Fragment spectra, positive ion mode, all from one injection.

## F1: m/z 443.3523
SMALL PEAKS (up to 10%): 67.0551; 109.1016 [C8H13+]; 119.0859; 443.3510 [C29H47O3+ (precursor)]. MID-SIZE PEAKS (10 to 30%): 137.0963 [C9H13O+]. BIG PEAKS (over 30%): 165.0912 [C10H13O2+].
ID: Ion formula C29H47O3+; adduct and structure open. Likely class: Prenol lipids. Energy setting: 27.5.

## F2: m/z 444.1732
SMALL PEAKS (up to 10%): 69.0343; 264.0870 [C13H14NO5+]; 282.1239; 444.1724 [C17H26N5O9+ (precursor)]. BIG PEAKS (over 30%): 136.0620 [C5H6N5+].
ID: Ion C17H26N5O9+, likely [M+H]+ of C17H25N5O9; structure open. Likely class: Purine nucleosides. Energy setting: 27.5.
Candidates for C17H25N5O9 [M+H]+, with the chance of each: COC1C(OC2OC(CO)C(O)C(O)C2O)C(CO)OC1n1cnc2c(N)ncnc21 (in silico): 5%; COC1C(CO)OC(n2cnc3c(N)ncnc32)C1OC1OC(CO)C(O)C(O)C1O (in silico): 5%; none of these: 90%

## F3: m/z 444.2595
SMALL PEAKS (up to 10%): 55.0552 [C4H7+]; 69.0344 [C4H5O+]; 70.0659 [C4H8N+]; 81.0342 [C5H5O+]; 131.0857 [C10H11+]; 133.0648 [C9H9O+]; 149.1326 [C11H17+]; 175.1119 [C12H15O+]. MID-SIZE PEAKS (10 to 30%): 67.0551 [C5H7+]; 79.0550 [C6H7+]; 81.0706 [C6H9+]; 91.0549 [C7H7+]; 93.0706 [C7H9+]; 107.0860 [C8H11+]; 119.0860 [C9H11+]; 133.1015 [C10H13+]; 246.1852 [C16H24NO+]. BIG PEAKS (over 30%): 72.0816 [C4H10N+]; 105.0704 [C8H9+]; 147.1170 [C11H15+]; 264.1961 [C16H26NO2+]; 282.2065 [C16H28NO3+].
ID: Ion C22H38NO8+, likely [M+H]+ of C22H37NO8; structure open. Energy setting: 27.5.

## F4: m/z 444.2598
SMALL PEAKS (up to 10%): 55.0551 [C4H7+]; 81.0343 [C5H5O+]; 95.0498 [C6H7O+]; 131.0859 [C10H11+]; 133.0650 [C9H9O+]; 139.0995; 149.1326 [C11H17+]; 175.1120 [C12H15O+]. MID-SIZE PEAKS (10 to 30%): 67.0551 [C5H7+]; 91.0549 [C7H7+]; 93.0705 [C7H9+]; 105.0704 [C8H9+]; 119.0860 [C9H11+]; 133.1014 [C10H13+]; 147.1170 [C11H15+]. BIG PEAKS (over 30%): 72.0816 [C4H10N+]; 79.0550 [C6H7+]; 81.0706 [C6H9+]; 107.0860 [C8H11+]; 246.1855 [C16H24NO+]; 264.1961 [C16H26NO2+]; 282.2066 [C16H28NO3+].
ID: Ion C22H38NO8+, likely [M+H]+ of C22H37NO8; structure open. Likely class: Fatty Acyls. Energy setting: 27.5.

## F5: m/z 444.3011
SMALL PEAKS (up to 10%): 79.0550 [C6H7+]; 81.0706 [C6H9+]; 91.0549 [C7H7+]; 95.0861; 116.0498 [C8H6N+]; 158.0964; 165.0909; 170.0965 [C12H12N+]; 184.1121; 282.2220. MID-SIZE PEAKS (10 to 30%): 106.0656 [C7H8N+]; 144.0809 [C10H10N+]; 444.3014 [C29H38N3O+ (precursor)]. BIG PEAKS (over 30%): 134.0602 [C8H8NO+]; 280.2061 [C20H26N+].
ID: Ion C29H38N3O+, likely [M+H]+ of C29H37N3O; structure open. Energy setting: 27.5.

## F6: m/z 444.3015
SMALL PEAKS (up to 10%): 79.0550; 81.0706 [C6H9+]; 91.0549 [C7H7+]; 95.0862; 116.0499 [C8H6N+]; 158.0967; 170.0968 [C12H12N+]; 184.1128; 282.2219. MID-SIZE PEAKS (10 to 30%): 106.0657 [C7H8N+]; 144.0810 [C10H10N+]; 444.3015 [C29H38N3O+ (precursor)]. BIG PEAKS (over 30%): 134.0603 [C8H8NO+]; 280.2062 [C20H26N+].
ID: Ion C29H38N3O+, likely [M+H]+ of C29H37N3O; structure open. Energy setting: 27.5.

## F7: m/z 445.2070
SMALL PEAKS (up to 10%): 69.0342 [C4H5O+]; 70.0659; 93.0707 [C7H9+]; 95.0498 [C6H7O+]; 109.0656 [C7H9O+]; 111.0448 [C6H7O2+]; 121.0652 [C8H9O+]; 131.0854 [C10H11+]; 159.0806 [C11H11O+]; 159.1172 [C12H15+]; 161.0970 [C11H13O+]; 187.1113 [C13H15O+]; 386.1609. MID-SIZE PEAKS (10 to 30%): 85.0291 [C4H5O2+]; 105.0703 [C8H9+]; 119.0858 [C9H11+]; 135.0804 [C9H11O+]; 160.0761; 175.0754 [C11H11O2+]; 203.1061. BIG PEAKS (over 30%): 247.1329 [C15H19O3+]; 265.1437 [C15H21O4+].
ID: Level 3: C21H32O10 | [M+H]+ | CC(C=CC1(O)C2(C)COC1(C)CC(OC1OC(CO)C(O)C(O)C1O)C2)=CC(=O)O or isomer. Compound class: Lipids and lipid-like molecules > Prenol lipids. Energy setting: 27.5.

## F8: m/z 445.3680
MID-SIZE PEAKS (10 to 30%): 67.0551 [C5H7+]; 107.0860 [C8H11+]; 109.1017 [C8H13+]; 111.1172 [C8H15+]; 135.1171 [C10H15+]; 149.1327 [C11H17+]; 163.1481 [C12H19+]; 165.0551 [C9H9O3+]; 165.0912 [C10H13O2+]; 193.0867 [C11H13O3+]; 307.2993 [C21H39O+]. BIG PEAKS (over 30%): 55.0552 [C4H7+]; 57.0708 [C4H9+]; 69.0707 [C5H9+]; 71.0864 [C5H11+]; 81.0706 [C6H9+]; 83.0862 [C6H11+]; 93.0706 [C7H9+]; 95.0862 [C7H11+]; 97.1017 [C7H13+]; 139.0755 [C8H11O2+]; 445.3683 [C29H49O3+ (precursor)].
ID: Ion formula C29H49O3+; adduct and structure open. Energy setting: 27.5.
Candidates for C29H48O3 [M+H]+, with the chance of each: Cc1c(C)c2c(c(C=O)c1O)CCC(C)(CCCC(C)CCCC(C)CCCC(C)C)O2: 8%; CC(=CCC1=C(C)C(=O)C2(C)OC2(C)C1=O)CCCC(C)CCCC(C)CCCC(C)C: 4%; none of these: 88%

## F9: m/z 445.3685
MID-SIZE PEAKS (10 to 30%): 67.0552 [C5H7+]; 85.1020 [C6H13+]; 95.0861 [C7H11+]; 139.0755 [C8H11O2+]; 161.0967 [C11H13O+]; 165.0916 [C10H13O2+]; 175.1126 [C12H15O+]; 193.1236 [C12H17O2+]; 207.1385 [C13H19O2+]; 399.3633 [C28H47O+]; 403.3569 [C27H47O2+]. BIG PEAKS (over 30%): 55.0552 [C4H7+]; 57.0709 [C4H9+]; 69.0708 [C5H9+]; 71.0863 [C5H11+]; 81.0707 [C6H9+]; 83.0864 [C6H11+]; 109.0655 [C7H9O+]; 137.0602 [C8H9O2+]; 151.0758 [C9H11O2+]; 385.3477 [C27H45O+]; 417.3748 [C28H49O2+].
ID: Ion formula C29H49O3+; adduct and structure open. Energy setting: 27.5.

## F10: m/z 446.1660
SMALL PEAKS (up to 10%): 103.0549 [C8H7+]. MID-SIZE PEAKS (10 to 30%): 58.0661 [C3H8N+]; 69.0342 [C4H5O+]; 70.0659 [C4H8N+]; 81.0342 [C5H5O+]; 84.0814 [C5H10N+]; 86.0970 [C5H12N+]; 87.0083 [C3H3O3+]; 105.0189 [C3H5O4+]; 109.0288 [C6H5O2+]; 121.0286 [C7H5O2+]; 131.0492 [C9H7O+]; 153.0548 [C8H9O3+]; 159.0285 [C6H7O5+]; 159.0916; 231.0503 [C9H11O7+]. BIG PEAKS (over 30%): 85.0292 [C4H5O2+]; 97.0291 [C5H5O2+]; 127.0393 [C6H7O3+]; 134.0602 [C8H8NO+]; 145.0496 [C6H9O4+]; 152.0708 [C8H10NO2+].
ID: Ion formula C19H28NO11+; adduct and structure open. Energy setting: 27.5.

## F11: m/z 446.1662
MID-SIZE PEAKS (10 to 30%): 55.0188 [C3H3O+]; 93.0705 [C7H9+]; 99.0446 [C5H7O2+]; 108.0449; 121.0652 [C8H9O+]; 149.0599 [C9H9O2+]; 159.0291 [C6H7O5+]; 193.0864 [C11H13O3+]; 231.0502 [C9H11O7+]; 248.2010; 266.2116; 284.2224. BIG PEAKS (over 30%): 69.0344 [C4H5O+]; 81.0342 [C5H5O+]; 85.0291 [C4H5O2+]; 87.0083 [C3H3O3+]; 97.0290 [C5H5O2+]; 105.0188 [C3H5O4+]; 109.0289 [C6H5O2+]; 127.0393 [C6H7O3+]; 145.0498 [C6H9O4+]; 181.0861 [C10H13O3+].
ID: Ion formula C19H28NO11+; adduct and structure open. Likely class: Organooxygen compounds. Energy setting: 27.5.

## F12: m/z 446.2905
MID-SIZE PEAKS (10 to 30%): 55.0552 [C4H7+]; 71.0738; 95.0497 [C6H7O+]; 98.0607 [C5H8NO+]; 119.0861 [C9H11+]; 128.0621 [C10H8+•]; 143.0860 [C11H11+]; 149.0232 [C8H5O3+]; 152.1072 [C9H14NO+]; 161.0957 [C11H13O+]. BIG PEAKS (over 30%): 67.0551 [C5H7+]; 72.0816 [C4H10N+]; 79.0550 [C6H7+]; 81.0343 [C5H5O+]; 83.0500 [C5H7O+]; 91.0549 [C7H7+]; 93.0707 [C7H9+]; 105.0704 [C8H9+]; 117.0703 [C9H9+]; 121.0652 [C8H9O+]; 145.1015 [C11H13+]; 429.1189.
ID: Ion formula C26H40NO5+; adduct and structure open. Energy setting: 27.5.

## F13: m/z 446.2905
MID-SIZE PEAKS (10 to 30%): 98.0607 [C5H8NO+]; 107.0495 [C7H7O+]; 119.0858 [C9H11+]; 128.0623 [C10H8+•]; 129.0701 [C10H9+]; 131.0858 [C10H11+]; 152.1072 [C9H14NO+]; 161.0963 [C11H13O+]. BIG PEAKS (over 30%): 55.0552 [C4H7+]; 67.0552 [C5H7+]; 72.0816 [C4H10N+]; 79.0550 [C6H7+]; 81.0343 [C5H5O+]; 83.0498 [C5H7O+]; 91.0549 [C7H7+]; 93.0706 [C7H9+]; 95.0498 [C6H7O+]; 105.0704 [C8H9+]; 117.0703 [C9H9+]; 121.0652 [C8H9O+]; 143.0858 [C11H11+]; 145.1014 [C11H13+].
ID: Ion formula C26H40NO5+; adduct and structure open. Energy setting: 27.5.

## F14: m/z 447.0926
SMALL PEAKS (up to 10%): 203.0339 [C11H7O4+]; 269.0443 [C15H9O5+]; 271.0601 [C15H11O5+]; 273.0392; 285.0395; 286.0476; 296.0319; 301.0349 [C15H9O7+]; 314.0419; 341.0655 [C18H13O7+]; 347.0544; 351.0508 [C19H11O7+]; 369.0607 [C19H13O8+]; 385.0556. MID-SIZE PEAKS (10 to 30%): 153.0183 [C7H5O4+]; 297.0395 [C16H9O6+]; 313.0344 [C16H9O7+]; 329.0292 [C16H9O8+]; 411.0710 [C21H15O9+]. BIG PEAKS (over 30%): 343.0450 [C17H11O8+]; 393.0605 [C21H13O8+]; 447.0918 [C21H19O11+ (precursor)].
ID: Ion C21H19O11+, likely [M+H]+ of C21H18O11; structure open. Energy setting: 27.5.

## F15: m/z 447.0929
SMALL PEAKS (up to 10%): 134.0602; 137.0236; 153.0185 [C7H5O4+]; 165.0188; 229.0499 [C13H9O4+]; 257.0445. MID-SIZE PEAKS (10 to 30%): 73.0293 [C3H5O2+]. BIG PEAKS (over 30%): 303.0502 [C15H11O7+].
ID: Ion C21H19O11+, likely [M+H]+ of C21H18O11; structure open. Likely class: Flavonoids. Energy setting: 27.5.
Candidates for C21H18O11 [M+H]+, with the chance of each: CC1OC(Oc2c(-c3ccc(O)c(O)c3)oc3cc(O)cc(O)c3c2=O)C(=O)C(O)C1O (in silico): 13%; none of these: 87%

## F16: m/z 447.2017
SMALL PEAKS (up to 10%): 79.0549; 81.0342 [C5H5O+]; 81.0705; 91.0547; 269.0808 [C16H13O4+]; 300.0995; 365.1379; 371.1497 [C21H23O6+]. MID-SIZE PEAKS (10 to 30%): 67.0551; 166.0626 [C9H10O3+•]; 188.0838 [C12H12O2+•]; 204.0781 [C12H12O3+•]; 231.1016 [C14H15O3+]; 284.1048 [C17H16O4+•]; 315.1223; 380.1637 [C23H24O5+•]; 411.1802 [C24H27O6+]; 429.1890. BIG PEAKS (over 30%): 181.0861 [C10H13O3+]; 219.1014 [C13H15O3+]; 343.1178 [C19H19O6+]; 358.1412 [C20H22O6+•].
ID: C24H30O8, [M+H]+: epiyangambin or an isomer (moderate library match). COc1cc(C2OCC3C(c4cc(OC)c(OC)c(OC)c4)OCC23)cc(OC)c1OC. Belongs to Furanoid lignans. Energy setting: 27.5.

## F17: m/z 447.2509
SMALL PEAKS (up to 10%): 98.9846 [H4O4P+]; 105.0705 [C8H9+]; 119.0858 [C9H11+]; 137.0002 [C3H6O4P+]. MID-SIZE PEAKS (10 to 30%): 55.0552 [C4H7+]; 57.0344 [C3H5O+]; 69.0707 [C5H9+]; 79.0549 [C6H7+]; 91.0547 [C7H7+]; 93.0705 [C7H9+]; 107.0861 [C8H11+]; 109.1016 [C8H13+]; 121.1015 [C9H13+]; 135.1171 [C10H15+]; 169.0262 [C4H10O5P+]; 261.2211 [C18H29O+]; 447.2511 [C22H40O7P+ (precursor)]. BIG PEAKS (over 30%): 67.0551 [C5H7+]; 81.0706 [C6H9+]; 95.0861 [C7H11+]; 113.0002 [CH6O4P+]; 335.2581 [C21H35O3+].
ID: Ion C22H40O7P+, likely [M+H]+ of C22H39O7P; structure open. Likely class: Glycerophospholipids. Energy setting: 27.5.
Candidates for C22H39O7P [M+H]+, with the chance of each: CCC=CCC=CCC=CCCCCCCCC(=O)OCC(O)COP(=O)(O)OC (in silico): 11%; CCC=CCC=CCC=CCCCCCCCC(=O)OC(CO)COP(=O)(O)OC (in silico): 4%; none of these: 85%

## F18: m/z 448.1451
SMALL PEAKS (up to 10%): 53.0396; 58.0659; 80.0501; 96.0450; 97.0291 [C5H5O2+]; 99.0445; 127.0393 [C6H7O3+]; 232.0607 [C12H10NO4+]; 286.0921; 287.0555; 430.1344 [C18H24NO11+]. MID-SIZE PEAKS (10 to 30%): 69.0343 [C4H5O+]; 78.0346 [C5H4N+]; 81.0342 [C5H5O+]; 85.0291 [C4H5O2+]; 109.0289 [C6H5O2+]; 250.0714 [C12H12NO5+]; 448.1455 [C18H26NO12+ (precursor)]. BIG PEAKS (over 30%): 106.0292 [C6H4NO+]; 124.0396 [C6H6NO2+]; 268.0818 [C12H14NO6+].
ID: Ion formula C18H26NO12+; adduct and structure open. Energy setting: 27.5.

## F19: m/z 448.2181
SMALL PEAKS (up to 10%): 69.0344 [C4H5O+]; 70.0661; 81.0343 [C5H5O+]; 86.0973; 113.0603 [C6H9O2+]; 121.0651 [C8H9O+]; 131.0493 [C9H7O+]; 173.0961 [C12H13O+]; 179.0713 [C10H11O3+]; 185.0965 [C13H13O+]; 187.1119 [C13H15O+]; 191.1070 [C12H15O2+]; 203.1069 [C13H15O2+]; 251.1281 [C14H19O4+]. MID-SIZE PEAKS (10 to 30%): 85.0292 [C4H5O2+]; 145.0651 [C10H9O+]; 149.0601 [C9H9O2+]; 161.0599 [C10H9O2+]; 215.1069 [C14H15O2+]; 221.1177 [C13H17O3+]. BIG PEAKS (over 30%): 133.0651 [C9H9O+]; 233.1175 [C14H17O3+].
ID: Ion C20H34NO10+, likely [M+NH4]+ of C20H30O10; structure open. Energy setting: 27.5.

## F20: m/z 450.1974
SMALL PEAKS (up to 10%): 59.0499 [C3H7O+]; 124.0759; 163.0604 [C6H11O5+]; 229.0856 [C14H13O3+]; 235.0968 [C13H15O4+]. MID-SIZE PEAKS (10 to 30%): 57.0345 [C3H5O+]; 127.0392 [C6H7O3+]; 145.0501 [C6H9O4+]; 150.0762 [C5H12NO4+]; 163.0756 [C10H11O2+]; 175.0756 [C11H11O2+]; 187.0760 [C12H11O2+]; 205.0866 [C12H13O3+]; 217.0861 [C13H13O3+]. BIG PEAKS (over 30%): 69.0344 [C4H5O+]; 85.0291 [C4H5O2+]; 87.0448 [C4H7O2+]; 97.0290 [C5H5O2+]; 115.0394 [C5H7O3+]; 121.0652 [C8H9O+]; 133.0498 [C5H9O4+]; 145.0649 [C10H9O+].
ID: [M+NH4]+ of C19H28O11: osmanthuside H, OCC1(O)COC(OCC2OC(OCCc3ccc(O)cc3)C(O)C(O)C2O)C1O, or an isomer much like it. Energy setting: 27.5.

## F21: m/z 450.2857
MID-SIZE PEAKS (10 to 30%): 57.0708 [C4H9+]; 70.0660; 71.0349; 79.0550 [C6H7+]; 81.0707 [C6H9+]; 88.0764; 91.0551 [C7H7+]; 102.0919; 147.0451 [C9H7O2+]; 149.0347; 167.0704 [C9H11O3+]; 288.0585. BIG PEAKS (over 30%): 93.0705 [C7H9+]; 105.0703 [C8H9+]; 107.0862 [C8H11+]; 133.0651 [C9H9O+]; 135.1171 [C10H15+]; 149.0237 [C8H5O3+]; 161.0601 [C10H9O2+]; 193.0503 [C10H9O4+]; 193.0864 [C11H13O3+]; 284.2952.
ID: Ion formula C25H40NO6+; adduct and structure open. Energy setting: 27.5.

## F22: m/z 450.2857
MID-SIZE PEAKS (10 to 30%): 57.0708 [C4H9+]; 70.0660; 71.0349; 79.0550 [C6H7+]; 81.0707 [C6H9+]; 88.0764; 91.0551 [C7H7+]; 102.0919; 147.0451 [C9H7O2+]; 149.0347; 167.0704 [C9H11O3+]; 288.0585. BIG PEAKS (over 30%): 93.0705 [C7H9+]; 105.0703 [C8H9+]; 107.0862 [C8H11+]; 133.0651 [C9H9O+]; 135.1171 [C10H15+]; 149.0237 [C8H5O3+]; 161.0601 [C10H9O2+]; 193.0503 [C10H9O4+]; 193.0864 [C11H13O3+]; 284.2952.
ID: Ion formula C25H40NO6+; adduct and structure open. Energy setting: 27.5.

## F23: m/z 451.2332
BIG PEAKS (over 30%): 69.0343 [C4H5O+]; 81.0343 [C5H5O+]; 81.0706 [C6H9+]; 85.0291 [C4H5O2+]; 87.0084 [C3H3O3+]; 93.0705 [C7H9+]; 95.0862 [C7H11+]; 97.0654 [C6H9O+]; 105.0704 [C8H9+]; 107.0861 [C8H11+]; 109.1016 [C8H13+]; 119.0860 [C9H11+]; 121.1015 [C9H13+]; 131.0858 [C10H11+]; 133.1015 [C10H13+]; 145.1013 [C11H13+]; 147.1169 [C11H15+]; 157.1013 [C12H13+]; 159.1170 [C12H15+]; 189.1640 [C14H21+]; 259.0972 [C15H15O4+]; 451.2332 [C24H35O8+ (precursor)].
ID: Ion formula C24H35O8+; adduct and structure open. Energy setting: 27.5.

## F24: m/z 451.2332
BIG PEAKS (over 30%): 69.0343 [C4H5O+]; 81.0343 [C5H5O+]; 81.0706 [C6H9+]; 85.0291 [C4H5O2+]; 87.0084 [C3H3O3+]; 93.0705 [C7H9+]; 95.0862 [C7H11+]; 97.0654 [C6H9O+]; 105.0704 [C8H9+]; 107.0861 [C8H11+]; 109.1016 [C8H13+]; 119.0860 [C9H11+]; 121.1015 [C9H13+]; 131.0858 [C10H11+]; 133.1015 [C10H13+]; 145.1013 [C11H13+]; 147.1169 [C11H15+]; 157.1013 [C12H13+]; 159.1170 [C12H15+]; 189.1640 [C14H21+]; 259.0972 [C15H15O4+]; 451.2332 [C24H35O8+ (precursor)].
ID: Ion formula C24H35O8+; adduct and structure open. Energy setting: 27.5.

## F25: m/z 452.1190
SMALL PEAKS (up to 10%): 92.0501 [C6H6N+]; 136.0394 [C7H6NO2+]; 298.0922 [C13H16NO7+]; 452.1180 [C20H22NO11+ (precursor)]. MID-SIZE PEAKS (10 to 30%): 280.0817 [C13H14NO6+]. BIG PEAKS (over 30%): 154.0499 [C7H8NO3+].
ID: Ion formula C20H22NO11+; adduct and structure open. Energy setting: 27.5.

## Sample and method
Source given for the study: Zanthoxylum armatum
Acquired on: Q Exactive
Study: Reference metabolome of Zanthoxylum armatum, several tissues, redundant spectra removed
